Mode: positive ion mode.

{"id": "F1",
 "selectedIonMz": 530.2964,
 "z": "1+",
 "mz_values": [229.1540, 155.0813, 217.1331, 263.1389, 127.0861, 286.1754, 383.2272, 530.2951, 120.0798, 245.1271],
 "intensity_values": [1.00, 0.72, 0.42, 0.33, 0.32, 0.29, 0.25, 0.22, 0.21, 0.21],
 "ion": ["C11H21N2O3+", "C7H11N2O2+", "C13H17N2O+", "C14H19N2O3+", "C6H11N2O+", "", "", "C27H40N5O6+ (precursor)", "C8H10N+", ""]}
Annotation: C27H40N5O6+; most likely C27H39N5O6 as [M+H]+. No structure assigned. Class: Polypeptides. (p = 0.96). RT 3.7 min.
Chance of each structure for C27H39N5O6 [M+H]+: CCC(C)C(NC(=O)C1CCCN1C(=O)CNC(=O)C1CCCN1C(=O)C(N)Cc1ccccc1)C(=O)O (0.09); CC(C)CC(NC(=O)C1CCCN1C(=O)CNC(=O)C1CCCN1C(=O)C(N)Cc1ccccc1)C(=O)O (in silico) (0.03); other (0.88)

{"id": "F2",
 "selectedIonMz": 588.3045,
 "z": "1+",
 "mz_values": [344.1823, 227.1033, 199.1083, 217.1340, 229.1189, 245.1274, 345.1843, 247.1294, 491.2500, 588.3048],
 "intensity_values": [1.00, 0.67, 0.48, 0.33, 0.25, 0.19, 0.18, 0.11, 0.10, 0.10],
 "ion": ["", "C10H15N2O4+", "C9H15N2O3+", "C13H17N2O+", "C10H17N2O4+", "", "", "C10H19N2O5+", "C24H35N4O7+ loss of C5H7NO", "C29H42N5O8+ (precursor)"]}
Annotation: C29H42N5O8+; most likely C29H41N5O8 as [M+H]+. No structure assigned. Class: Polypeptides. (p = 0.99). RT 3.5 min.
Chance of each structure for C29H41N5O8 [M+H]+: CC(C)C(NC(=O)C(CCC(=O)O)NC(=O)C1CCCN1C(=O)C(Cc1ccccc1)NC(=O)C1CCCN1)C(=O)O (in silico) (0.18); CC(C)C(NC(=O)C(CCC(=O)O)NC(=O)C1CCCN1C(=O)C1CCCN1C(=O)C(N)Cc1ccccc1)C(=O)O (in silico) (0.03); other (0.79)

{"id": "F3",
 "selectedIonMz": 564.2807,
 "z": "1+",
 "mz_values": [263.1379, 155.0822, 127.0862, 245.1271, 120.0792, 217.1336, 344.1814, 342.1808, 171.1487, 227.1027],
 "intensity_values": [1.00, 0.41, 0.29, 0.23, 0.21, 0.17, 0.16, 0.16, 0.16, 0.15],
 "ion": ["", "C7H11N2O2+", "C6H11N2O+", "", "C8H10N+", "C13H17N2O+", "C15H26N3O6+", "", "C9H19N2O+", "C10H15N2O4+"]}
Annotation: C30H38N5O6+; most likely C30H37N5O6 as [M+H]+. No structure assigned. (p = 0.99). RT 4.0 min.
Chance of each structure for C30H37N5O6 [M+H]+: NCC(=O)N1CCCC1C(=O)NC(Cc1ccccc1)C(=O)N1CCCC1C(=O)NC(Cc1ccccc1)C(=O)O (in silico) (0.14); other (0.86)

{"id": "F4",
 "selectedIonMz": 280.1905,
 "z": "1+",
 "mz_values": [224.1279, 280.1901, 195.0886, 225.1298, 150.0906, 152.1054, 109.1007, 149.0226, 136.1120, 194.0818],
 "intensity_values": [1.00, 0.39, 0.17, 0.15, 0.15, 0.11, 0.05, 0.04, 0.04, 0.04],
 "ion": ["C12H18NO3+ loss of C4H8", "C16H26NO3+ (precursor)", "", "", "C9H12NO+ loss of C7H14O2", "C9H14NO+ loss of C7H12O2", "C8H13+ loss of C8H13NO3", "", "", ""]}
Annotation: C16H26NO3+; most likely C16H25NO3 as [M+H]+. No structure assigned. (p = 0.95). RT 6.6 min.

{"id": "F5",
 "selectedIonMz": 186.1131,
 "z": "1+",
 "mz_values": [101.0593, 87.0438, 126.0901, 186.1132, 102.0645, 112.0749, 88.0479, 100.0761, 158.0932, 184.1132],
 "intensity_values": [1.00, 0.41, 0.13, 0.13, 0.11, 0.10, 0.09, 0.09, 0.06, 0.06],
 "ion": ["C5H9O2+ loss of C4H7NO", "C4H7O2+ loss of C5H9NO", "C7H12NO+ loss of C2H4O2", "C9H16NO3+ (precursor)", "", "C6H10NO+ loss of C3H6O2", "", "C5H10NO+ loss of C4H6O2", "", ""]}
Annotation: The ion is C9H16NO3+. (p = 0.99). RT 14.0 min.

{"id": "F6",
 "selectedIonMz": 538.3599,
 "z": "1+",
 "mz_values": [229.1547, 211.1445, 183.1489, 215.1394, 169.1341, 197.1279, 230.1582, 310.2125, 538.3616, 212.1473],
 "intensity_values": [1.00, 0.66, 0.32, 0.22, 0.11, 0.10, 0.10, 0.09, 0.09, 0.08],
 "ion": ["C11H21N2O3+", "C11H19N2O2+", "C10H19N2O+", "C10H19N2O3+", "C9H17N2O+", "C10H17N2O2+", "", "C16H28N3O3+", "C27H48N5O6+ (precursor)", ""]}
Annotation: C27H48N5O6+; most likely C27H47N5O6 as [M+H]+. No structure assigned. (p = 0.98). RT 3.7 min.

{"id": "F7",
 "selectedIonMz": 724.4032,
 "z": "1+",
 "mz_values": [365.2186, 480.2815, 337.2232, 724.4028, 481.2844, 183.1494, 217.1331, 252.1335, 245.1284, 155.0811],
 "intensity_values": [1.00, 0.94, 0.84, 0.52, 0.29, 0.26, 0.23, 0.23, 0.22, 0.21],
 "ion": ["", "", "", "C37H54N7O8+ (precursor)", "", "C10H19N2O+", "C13H17N2O+", "C12H18N3O3+", "C14H17N2O2+", "C7H11N2O2+"]}
Annotation: C37H54N7O8+; most likely C37H53N7O8 as [M+H]+. No structure assigned. (p = 0.99). RT 3.7 min.
Chance of each structure for C37H53N7O8 [M+H]+: CCC(C)C(NC(=O)C1CCCN1C(=O)CNC(=O)C1CCCN1C(=O)C(Cc1ccccc1)NC(=O)C1CCCN1)C(=O)N1CCCC1C(=O)O (in silico) (0.15); CC(C)CC(NC(=O)C1CCCN1C(=O)CNC(=O)C1CCCN1C(=O)C(Cc1ccccc1)NC(=O)C1CCCN1)C(=O)N1CCCC1C(=O)O (in silico) (0.03); other (0.82)

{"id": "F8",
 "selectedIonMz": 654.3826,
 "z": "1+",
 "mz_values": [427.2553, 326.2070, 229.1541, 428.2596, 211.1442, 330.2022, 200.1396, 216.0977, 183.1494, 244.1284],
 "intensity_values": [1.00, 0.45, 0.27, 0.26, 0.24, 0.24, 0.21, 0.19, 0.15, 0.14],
 "ion": ["", "", "C11H21N2O3+", "", "C11H19N2O2+", "", "C9H18N3O2+", "", "C10H19N2O+", ""]}
Annotation: C30H52N7O9+; most likely C30H51N7O9 as [M+H]+. No structure assigned. Class: Polypeptides. (p = 0.97). RT 3.4 min.
Chance of each structure for C30H51N7O9 [M+H]+: CCC(C)C(NC(=O)C(N)CC(N)=O)C(=O)N1CCCC1C(=O)N1CCCC1C(=O)NC(CC(C)C)C(=O)NC(C(=O)O)C(C)O (0.18); CC(C)CC(NC(=O)C1CCCN1C(=O)C1CCCN1C(=O)C(CC(C)C)NC(=O)C(N)CC(N)=O)C(=O)NC(C(=O)O)C(C)O (0.07); CC(C)CC(N)C(=O)NC(CC(N)=O)C(=O)N1CCCC1C(=O)N1CCCC1C(=O)NC(CC(C)C)C(=O)NC(C(=O)O)C(C)O (in silico) (0.03); other (0.72)

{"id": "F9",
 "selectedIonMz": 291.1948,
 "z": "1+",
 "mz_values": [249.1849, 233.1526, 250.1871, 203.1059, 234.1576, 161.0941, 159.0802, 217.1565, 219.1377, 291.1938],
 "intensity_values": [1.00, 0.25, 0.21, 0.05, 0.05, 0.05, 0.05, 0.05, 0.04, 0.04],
 "ion": ["C16H25O2+ loss of C2H2O", "C15H21O2+ loss of C3H6O", "", "C13H15O2+ loss of C5H12O", "", "", "C11H11O+ loss of C7H16O2", "C15H21O+ loss of C3H6O2", "C14H19O2+ loss of C4H8O", "C18H27O3+ (precursor)"]}
Annotation: The ion is C18H27O3+. (p = 1.00). RT 6.4 min.
Chance of each structure: COC(=O)CC(O)c1cc(C(C)(C)C)c(O)c(C(C)(C)C)c1 as [M+H-H2O]+ (0.08); 1-(3,5-ditert-butyl-4-hydroxyphenyl)butane-1,3-dione, CC(=O)CC(=O)c1cc(C(C)(C)C)c(O)c(C(C)(C)C)c1 as [M+H]+ (0.05); other (0.87)

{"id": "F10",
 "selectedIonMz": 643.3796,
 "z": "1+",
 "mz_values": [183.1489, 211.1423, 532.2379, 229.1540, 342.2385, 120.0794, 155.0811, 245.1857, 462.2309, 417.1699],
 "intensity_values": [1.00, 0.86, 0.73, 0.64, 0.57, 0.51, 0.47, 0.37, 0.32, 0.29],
 "ion": ["C10H19N2O+", "", "", "C11H21N2O3+", "", "C8H10N+", "C7H11N2O2+", "C12H25N2O3+", "C22H32N5O6+ loss of C11H19NO", "C21H25N2O7+"]}
Annotation: C33H51N6O7+; most likely C33H50N6O7 as [M+H]+. No structure assigned. (p = 0.92). RT 4.2 min.
Chance of each structure for C33H50N6O7 [M+H]+: CCC(C)C(NC(=O)C1CCCN1C(=O)C(Cc1ccccc1)NC(=O)C1CCCN1C(=O)CN)C(=O)NC(CC(C)C)C(=O)O (0.10); CCC(C)C(NC(=O)C(NC(=O)C1CCCN1C(=O)C(Cc1ccccc1)NC(=O)C1CCCN1C(=O)CN)C(C)CC)C(=O)O (0.08); other (0.82)

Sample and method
Source given for the study: environmental samples
Mass spectrometer: maXis
Preparation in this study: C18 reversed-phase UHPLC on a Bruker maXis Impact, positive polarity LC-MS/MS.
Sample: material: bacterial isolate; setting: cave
Data set: Cave Bacteria Metabolic Profiling
Accession: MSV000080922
